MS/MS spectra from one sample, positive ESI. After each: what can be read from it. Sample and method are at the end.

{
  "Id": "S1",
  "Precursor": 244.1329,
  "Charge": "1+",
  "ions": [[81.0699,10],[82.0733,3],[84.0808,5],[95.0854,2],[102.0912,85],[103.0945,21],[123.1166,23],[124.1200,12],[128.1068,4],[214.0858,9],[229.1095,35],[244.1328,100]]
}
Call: Composition C15H18NO2+; not identified further. Confidence 0.98. Retention time: 1.4 min.
Fragment ions: 81.0699 = C6H9+; 84.0808 = C5H10N+; 102.0912 = C5H12NO+; 123.1166 = C9H15+; 128.1068 = C7H14NO+; 214.0858 = C13H12NO2+ (C2H6 lost); 229.1095 = C14H15NO2+•; 244.1328 = C15H18NO2+ precursor
Chance of each structure for C15H17NO2 [M+H]+: 4-methoxy-N-(4-methoxyphenyl)-N-methylaniline, COc1ccc(N(C)c2ccc(OC)cc2)cc1: 0.14; other: 0.86

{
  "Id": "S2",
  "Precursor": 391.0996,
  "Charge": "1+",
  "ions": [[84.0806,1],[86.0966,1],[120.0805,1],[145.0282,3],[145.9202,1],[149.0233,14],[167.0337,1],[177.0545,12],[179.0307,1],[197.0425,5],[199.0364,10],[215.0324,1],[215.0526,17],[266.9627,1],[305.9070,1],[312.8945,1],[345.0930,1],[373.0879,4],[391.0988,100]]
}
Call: Tentative: 3-O-Feruloylquinic acid (C17H20O9, [M+Na]+), COc1cc(C=CC(=O)OC2CC(O)(C(=O)O)CC(O)C2O)ccc1O, or a close isomer. Class: Organic oxygen compounds / Organooxygen compounds. Retention time: 2.1 min.
Fragment ions: 145.0282 = C9H5O2+; 149.0233 = C8H5O3+; 177.0545 = C10H9O3+; 179.0307 = C7H8NaO4+; 197.0425 = C7H10NaO5+; 199.0364 = C10H8NaO3+; 215.0526 = C7H12NaO6+; 345.0930 = C16H18NaO7+ (CH2O2 lost); 373.0879 = C17H18NaO8+ (H2O lost); 391.0988 = C17H20NaO9+ precursor

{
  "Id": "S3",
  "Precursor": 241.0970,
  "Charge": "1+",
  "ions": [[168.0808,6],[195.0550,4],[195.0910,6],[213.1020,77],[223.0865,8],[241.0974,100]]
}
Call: C14H13N2O2+; most likely C14H12N2O2 as [M+H]+. No structure assigned. Confidence 0.95. Retention time: 2.2 min.
Fragment ions: 168.0808 = C12H10N+ (C2H3NO2 lost); 195.0550 = C12H7N2O+ (C2H6O lost); 195.0910 = C13H11N2+ (CH2O2 lost); 213.1020 = C13H13N2O+ (CO lost); 223.0865 = C14H11N2O+ (H2O lost); 241.0974 = C14H13N2O2+ precursor
Chance of each structure for C14H12N2O2 [M+H]+: 1-Ethyl-beta-carboline-3-carboxylic acid, CCc1nc(C(=O)O)cc2c1[nH]c1ccccc12: 0.38; 1,4-dimethyl-5H-pyrido[4,3-b]indole-3-carboxylic acid, Cc1c(C(=O)O)nc(C)c2c1[nH]c1ccccc12: 0.04; other: 0.58

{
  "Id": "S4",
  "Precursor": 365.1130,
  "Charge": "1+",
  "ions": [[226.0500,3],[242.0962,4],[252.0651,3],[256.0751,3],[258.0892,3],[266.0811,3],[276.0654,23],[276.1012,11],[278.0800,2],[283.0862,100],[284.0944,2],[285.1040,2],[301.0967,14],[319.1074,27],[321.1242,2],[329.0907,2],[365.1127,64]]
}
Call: C20H17N2O5+; most likely C20H16N2O5 as [M+H]+. No structure assigned. Confidence 0.75. Retention time: 2.4 min.
Fragment ions: 242.0962 = C18H12N+; 276.0654 = C17H10NO3+ (C3H7NO2 lost); 276.1012 = C18H14NO2+ (C2H3NO3 lost); 283.0862 = C19H11N2O+ (CH6O4 lost); 301.0967 = C19H13N2O2+ (CH2O2 + H2O lost); 319.1074 = C19H15N2O3+ (CH2O2 lost); 365.1127 = C20H17N2O5+ precursor

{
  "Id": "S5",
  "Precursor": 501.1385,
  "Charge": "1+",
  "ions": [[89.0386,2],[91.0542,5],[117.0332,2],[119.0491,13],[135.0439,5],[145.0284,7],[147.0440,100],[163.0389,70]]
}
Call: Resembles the [M+H]+ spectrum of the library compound (COc1ccc(C=CC(=O)OC2C(O)CC(O)(C(=O)O)CC2OC(=O)C=Cc2ccc(O)c(O)c2)cc1O, m/z 531.1497); the precursor differs by -CH2O. 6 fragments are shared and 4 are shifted. That gives C25H24O11 ([M+H]+). The scaffold is a hypothesis. Retention time: 2.8 min.
Fragment ions: 89.0386 = C7H5+; 91.0542 = C7H7+; 117.0332 = C8H5O+; 119.0491 = C8H7O+; 135.0439 = C8H7O2+; 145.0284 = C9H5O2+; 147.0440 = C9H7O2+; 163.0389 = C9H7O3+

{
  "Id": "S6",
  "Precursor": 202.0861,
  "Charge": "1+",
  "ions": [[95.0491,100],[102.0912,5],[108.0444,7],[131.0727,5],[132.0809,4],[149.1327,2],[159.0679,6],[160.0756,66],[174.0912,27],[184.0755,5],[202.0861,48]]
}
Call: Composition C12H12NO2+; not identified further. Confidence 0.99. Retention time: 2.8 min.
Fragment ions: 95.0491 = C6H7O+; 108.0444 = C6H6NO+ (C6H6O lost); 160.0756 = C10H10NO+ (C2H2O lost); 174.0912 = C11H12NO+ (CO lost); 184.0755 = C12H10NO+ (H2O lost); 202.0861 = C12H12NO2+ precursor

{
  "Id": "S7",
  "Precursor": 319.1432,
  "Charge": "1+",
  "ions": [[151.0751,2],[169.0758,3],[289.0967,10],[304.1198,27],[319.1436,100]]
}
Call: Composition C20H19N2O2+; not identified further. Confidence 1.00. Retention time: 2.8 min.
Fragment ions: 151.0751 = C9H11O2+; 169.0758 = C11H9N2+; 289.0967 = C18H13N2O2+ (C2H6 lost); 304.1198 = C19H16N2O2+•; 319.1436 = C20H19N2O2+ precursor

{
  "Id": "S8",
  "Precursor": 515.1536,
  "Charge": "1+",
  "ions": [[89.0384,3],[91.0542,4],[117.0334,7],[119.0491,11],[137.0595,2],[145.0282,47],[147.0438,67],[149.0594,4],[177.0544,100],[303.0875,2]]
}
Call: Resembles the [M+H]+ spectrum of 4-Caffeoyl-5-feruloylquinic acid (COc1cc(C=CC(=O)OC2CC(O)(C(=O)O)CC(O)C2OC(=O)C=Cc2ccc(O)c(O)c2)ccc1O, m/z 531.1497); the precursor differs by -O. 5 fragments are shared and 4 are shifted. Likely C26H26O11, observed as [M+H]+. Likely change: one oxygen fewer (a deoxy form). Retention time: 3.1 min.
Fragment ions: 89.0384 = C7H5+; 117.0334 = C8H5O+; 119.0491 = C8H7O+; 145.0282 = C9H5O2+; 147.0438 = C9H7O2+; 149.0594 = C9H9O2+; 177.0544 = C10H9O3+; 303.0875 = C16H15O6+

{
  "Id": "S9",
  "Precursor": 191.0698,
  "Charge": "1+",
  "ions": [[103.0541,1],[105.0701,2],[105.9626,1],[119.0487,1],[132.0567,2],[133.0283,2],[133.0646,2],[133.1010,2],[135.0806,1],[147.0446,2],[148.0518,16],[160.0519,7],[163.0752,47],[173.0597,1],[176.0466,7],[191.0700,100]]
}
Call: Composition C11H11O3+; not identified further. Class: Cinnamic acids and derivatives. Confidence 1.00. Retention time: 3.1 min.
Fragment ions: 105.0701 = C8H9+ (C3H2O3 lost); 133.0283 = C8H5O2+ (C3H6O lost); 148.0518 = C9H8O2+•; 160.0519 = C10H8O2+•; 163.0752 = C10H11O2+ (CO lost); 176.0466 = C10H8O3+•; 191.0700 = C11H11O3+ precursor

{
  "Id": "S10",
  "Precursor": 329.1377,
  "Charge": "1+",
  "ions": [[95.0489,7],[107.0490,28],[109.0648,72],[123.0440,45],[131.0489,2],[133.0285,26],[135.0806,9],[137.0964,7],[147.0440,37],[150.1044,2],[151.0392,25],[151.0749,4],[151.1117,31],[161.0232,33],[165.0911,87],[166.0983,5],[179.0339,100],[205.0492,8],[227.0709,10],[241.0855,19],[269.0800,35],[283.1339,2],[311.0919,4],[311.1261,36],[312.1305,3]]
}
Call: Composition C19H21O5+; not identified further. Confidence 1.00. Retention time: 3.3 min.
Fragment ions: 95.0489 = C6H7O+; 107.0490 = C7H7O+; 109.0648 = C7H9O+; 123.0440 = C7H7O2+; 133.0285 = C8H5O2+; 135.0806 = C9H11O+; 137.0964 = C9H13O+; 147.0440 = C9H7O2+; 151.0392 = C8H7O3+; 151.0749 = C9H11O2+; 151.1117 = C10H15O+; 161.0232 = C9H5O3+; 165.0911 = C10H13O2+; 179.0339 = C9H7O4+; 205.0492 = C11H9O4+; 227.0709 = C14H11O3+; 241.0855 = C15H13O3+ (C4H8O2 lost); 269.0800 = C16H13O4+ (C3H8O lost); 311.1261 = C19H19O4+ (H2O lost)

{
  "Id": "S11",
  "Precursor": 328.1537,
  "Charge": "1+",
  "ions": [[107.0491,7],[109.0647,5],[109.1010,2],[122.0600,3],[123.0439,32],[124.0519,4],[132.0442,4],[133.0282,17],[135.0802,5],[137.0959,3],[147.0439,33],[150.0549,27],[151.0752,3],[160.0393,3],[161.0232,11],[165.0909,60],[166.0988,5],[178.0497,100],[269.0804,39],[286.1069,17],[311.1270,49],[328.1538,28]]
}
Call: Composition C19H22NO4+; not identified further. Confidence 1.00. Retention time: 3.3 min.
Fragment ions: 107.0491 = C7H7O+; 109.0647 = C7H9O+; 123.0439 = C7H7O2+; 133.0282 = C8H5O2+; 135.0802 = C9H11O+; 147.0439 = C9H7O2+; 150.0549 = C8H8NO2+; 161.0232 = C9H5O3+; 165.0909 = C10H13O2+; 178.0497 = C9H8NO3+; 269.0804 = C16H13O4+ (C3H9N lost); 286.1069 = C16H16NO4+ (C3H6 lost); 311.1270 = C19H19O4+ (NH3 lost); 328.1538 = C19H22NO4+ precursor

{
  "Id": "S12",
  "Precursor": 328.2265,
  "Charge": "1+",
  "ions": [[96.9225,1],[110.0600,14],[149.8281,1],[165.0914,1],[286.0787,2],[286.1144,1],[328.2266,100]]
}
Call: Composition C21H30NO2+; not identified further. Confidence 0.99. Retention time: 3.6 min.
Fragment ions: 110.0600 = C6H8NO+; 165.0914 = C10H13O2+; 328.2266 = C21H30NO2+ precursor
Chance of each structure for C21H29NO2 [M+H]+: Norelgestromin, C#CC1(O)CCC2C3CCC4=CC(=NO)CCC4C3CCC21CC: 0.10; other: 0.90

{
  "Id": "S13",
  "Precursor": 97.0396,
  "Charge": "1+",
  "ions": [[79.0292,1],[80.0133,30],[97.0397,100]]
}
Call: C4H5N2O+; most likely C4H4N2O as [M+H]+. No structure assigned. Confidence 0.95. Retention time: 5.8 min.
Fragment ions: 80.0133 = C4H2NO+ (NH3 lost); 97.0397 = C4H5N2O+ precursor
Chance of each structure for C4H4N2O [M+H]+: Pyrimidone, Oc1ncccn1: 0.11; 3(2H)-Pyridazinone, O=c1cccn[nH]1: 0.08; other: 0.81

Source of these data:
Source: Homo sapiens
Mass spectrometer: Q Exactive
Preparation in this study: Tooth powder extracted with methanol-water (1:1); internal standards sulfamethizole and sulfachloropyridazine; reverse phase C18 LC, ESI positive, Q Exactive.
Clinical group: no disease reported
Extract: methanol-water (1:1)
Material: tooth powder
Method: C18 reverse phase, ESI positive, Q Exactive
Study: phase2 1000 teeth
Keywords: Teeth, Stains
Accession: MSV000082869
